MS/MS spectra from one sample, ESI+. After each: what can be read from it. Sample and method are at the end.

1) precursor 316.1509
70.065 ... 43 C4H8N+; 85.029 ... 78 C4H5O2+; 85.040 ... 38; 86.097 ... 999 C5H12N+; 87.100 ... 54;
105.034 ... 72 C7H5O+; 109.029 ... 81 C6H5O2+; 111.055 ... 33; 115.050 ... 80 C4H7N2O2+; 116.071 ... 207 C5H10NO2+;
130.065 ... 53 C9H8N+ loss of C4H14N2O6; 132.102 ... 188 C6H14NO2+ loss of C7H8N2O4; 137.060 ... 54 C8H9O2+ loss of C5H13N3O4; 143.045 ... 173 C5H7N2O3+ loss of C8H15NO3; 149.060 ... 452 C9H9O2+ loss of C4H13N3O4;
150.063 ... 134; 158.097 ... 44 C11H12N+ loss of C2H10N2O6; 163.039 ... 49 C9H7O3+ loss of C4H15N3O3; 173.129 ... 78 C8H17N2O2+ loss of C5H5NO4; 185.056 ... 436 C7H9N2O4+ loss of C6H13NO2;
186.059 ... 61; 270.145 ... 31
Result: Tentative composition C13H22N3O6+. Elutes at 1.6 min.

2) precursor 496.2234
70.066 ... 81 C4H8N+; 84.081 ... 999 C5H10N+; 106.065 ... 237 C7H8N+; 129.103 ... 90 C6H13N2O+; 130.087 ... 300 C6H12NO2+;
141.102 ... 347 C7H13N2O+; 147.113 ... 671 C6H15N2O2+; 148.116 ... 65; 160.043 ... 74 C6H10NO2S+; 173.071 ... 56 C10H9N2O+;
173.092 ... 119 C7H13N2O3+; 175.087 ... 218 C10H11N2O+; 187.108 ... 59 C8H15N2O3+; 201.066 ... 300; 204.135 ... 398 C8H18N3O3+;
213.124 ... 88 C10H17N2O3+; 219.077 ... 50 C11H11N2O3+; 260.053 ... 117 C17H10NS+; 337.187 ... 237 C16H25N4O4+ loss of C6H9NO2S; 338.191 ... 60;
347.172 ... 532 C17H23N4O4+ loss of C5H11NO2S; 348.175 ... 94
Result: Ion C22H34N5O6S+, likely [M+H]+ of C22H33N5O6S; structure open. Elutes at 1.7 min.
Ranked candidates for C22H33N5O6S [M+H]+: CC1(C)SC(C(NC(=O)C(N)c2ccccc2)C(=O)NCCCCC(N)C(=O)O)NC1C(=O)O (in silico) 22% | other 78%

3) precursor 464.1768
61.029 ... 78 C2H5O2+; 70.066 ... 90; 74.081 ... 61; 85.029 ... 999 C4H5O2+; 91.054 ... 479 C7H7+;
94.035 ... 69; 97.029 ... 393 C5H5O2+; 127.039 ... 433 C6H7O3+; 141.018 ... 863 C6H5O4+; 145.050 ... 629 C6H9O4+;
159.029 ... 101 C6H7O5+; 163.060 ... 106 C6H11O5+; 235.233 ... 80; 245.808 ... 82; 274.238 ... 76;
287.139 ... 218; 320.105 ... 78; 324.206 ... 80; 329.359 ... 80; 330.290 ... 73
Result: Ion C19H30NO12+, likely [M+NH4]+ of C19H26O12; structure open. Likely class: Organooxygen compounds. Elutes at 1.6 min.

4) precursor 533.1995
69.034 ... 32; 81.034 ... 33; 97.029 ... 38; 109.029 ... 180 C6H5O2+; 116.071 ... 30;
127.039 ... 69 C6H7O3+; 146.060 ... 999 C9H8NO+; 147.064 ... 127; 162.055 ... 100 C9H8NO2+; 163.059 ... 31;
174.055 ... 439 C10H8NO2+; 175.059 ... 31; 192.066 ... 535 C10H10NO3+; 193.069 ... 72; 208.061 ... 76 C10H10NO4+;
209.065 ... 31; 246.077 ... 38; 300.088 ... 45; 318.098 ... 111; 336.109 ... 85 C16H18NO7+ loss of C6H15NO6;
429.500 ... 28; 521.824 ... 31
Result: Ion C22H33N2O13+, likely [M+NH4]+ of C22H29NO13; structure open. Elutes at 1.5 min.

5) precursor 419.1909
70.066 ... 78 C4H8N+; 71.086 ... 44 C5H11+; 72.081 ... 28; 85.101 ... 42 C6H13+; 86.097 ... 36;
120.081 ... 42 C8H10N+; 121.065 ... 47 C8H9O+; 138.053 ... 74 C5H9NNaO2+; 149.024 ... 44 C8H5O3+; 151.039 ... 999 C8H7O3+;
152.043 ... 85; 154.048 ... 32; 179.079 ... 63 C7H12N2NaO2+; 205.123 ... 38; 213.124 ... 56 C10H17N2O3+;
225.075 ... 33; 225.085 ... 253 C8H14N2NaO4+ loss of C10H14N2O2; 235.106 ... 64 C10H16N2NaO3+ loss of C8H12N2O3; 306.144 ... 29; 322.138 ... 375 C13H21N3NaO5+ loss of C5H7NO;
323.141 ... 31; 419.191 ... 731 C18H28N4NaO6+ (precursor)
Result: Ion C18H28N4NaO6+, likely [M+Na]+ of C18H28N4O6; structure open. Likely class: Polypeptides. Elutes at 1.5 min.

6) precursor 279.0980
60.045 ... 43 C2H6NO+; 70.029 ... 33; 70.066 ... 53 C4H8N+; 106.050 ... 53 C3H8NO3+ loss of C10H7NO2; 116.071 ... 25;
131.050 ... 25; 145.029 ... 48 C9H5O2+ loss of C4H10N2O3; 146.060 ... 999 C9H8NO+ loss of C4H7NO4; 147.064 ... 77; 149.024 ... 140 C8H5O3+ loss of C5H10N2O2;
149.074 ... 34; 174.056 ... 78 C10H8NO2+ loss of C3H7NO3; 177.055 ... 476 C10H9O3+ loss of C3H6N2O2; 187.087 ... 68 C11H11N2O+ loss of C2H4O4; 215.082 ... 588 C12H11N2O2+ loss of CH2O2 + H2O;
216.086 ... 41; 221.019 ... 28; 233.092 ... 42 C12H13N2O3+ loss of CH2O2; 261.087 ... 696 C13H13N2O4+ loss of H2O; 262.091 ... 106;
263.140 ... 60; 279.094 ... 41
Result: Ion C13H15N2O5+, likely [M+H]+ of C13H14N2O5; structure open. Likely class: Carboxylic acids and derivatives. Elutes at 1.6 min.
Ranked candidates for C13H14N2O5 [M+H]+: O=C(Cc1c[nH]c2cc(O)ccc12)NC(CO)C(=O)O (in silico) 6% | O=C(Cc1c[nH]c2ccc(O)cc12)NC(CO)C(=O)O (in silico) 4% | other 90%

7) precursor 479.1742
70.066 ... 85; 72.081 ... 131; 86.096 ... 83; 116.071 ... 77; 121.029 ... 999 C7H5O2+;
129.066 ... 119; 139.039 ... 213 C7H7O3+; 140.115 ... 70; 160.006 ... 78; 161.018 ... 76;
184.074 ... 198 C9H12O4+•; 265.071 ... 280; 283.082 ... 275; 295.960 ... 75; 305.085 ... 161 C10H18NaO9+ loss of C8H14O4;
352.692 ... 87; 365.107 ... 171 C12H22NaO11+ loss of C6H10O2; 365.847 ... 93; 454.379 ... 79; 479.174 ... 497 C18H32NaO13+ (precursor)
Result: Ion C18H32NaO13+, likely [M+Na]+ of C18H32O13; structure open. Likely class: Fatty Acyls. Another ion of the same compound would help confirm this. Elutes at 1.5 min.

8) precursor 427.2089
70.066 ... 268 C4H8N+; 72.081 ... 108 C4H10N+; 86.097 ... 100 C5H12N+; 116.071 ... 129 C5H10NO2+; 120.081 ... 916 C8H10N+;
153.055 ... 194 C8H9O3+; 171.080 ... 126 C12H11O+; 185.081 ... 464 C9H13O4+; 187.072 ... 112 C7H11N2O4+; 196.097 ... 101 C10H14NO3+;
197.129 ... 125 C10H17N2O2+; 198.092 ... 229 C13H12NO+; 213.123 ... 194 C10H17N2O3+; 214.127 ... 118; 230.118 ... 114 C14H16NO2+ loss of C6H15NO6;
264.123 ... 100 C14H18NO4+ loss of C6H13NO4; 265.155 ... 316 C14H21N2O3+ loss of C6H10O5; 343.166 ... 999 C19H23N2O4+ loss of CH8O4; 344.169 ... 319; 355.166 ... 95 C20H23N2O4+ loss of H8O4;
373.177 ... 107 C20H25N2O5+ loss of 3 H2O; 391.188 ... 377 C20H27N2O6+ loss of 2 H2O
Result: Ion C20H31N2O8+, likely [M+H]+ of C20H30N2O8; structure open. Likely class: Carboxylic acids and derivatives. Elutes at 1.5 min.
Ranked candidates for C20H30N2O8 [M+H]+: CC(C)C(NC(=O)C(Cc1ccccc1)NCC(=O)C(O)C(O)C(O)CO)C(=O)O (in silico) 13% | other 87%

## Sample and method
Sample origin: Mus musculus
Instrument: Q Exactive
Method: C18 positive mode DDA Q Exactive
Material: feces
Data set: Maternal Infant Mouse Antibiotics
MassIVE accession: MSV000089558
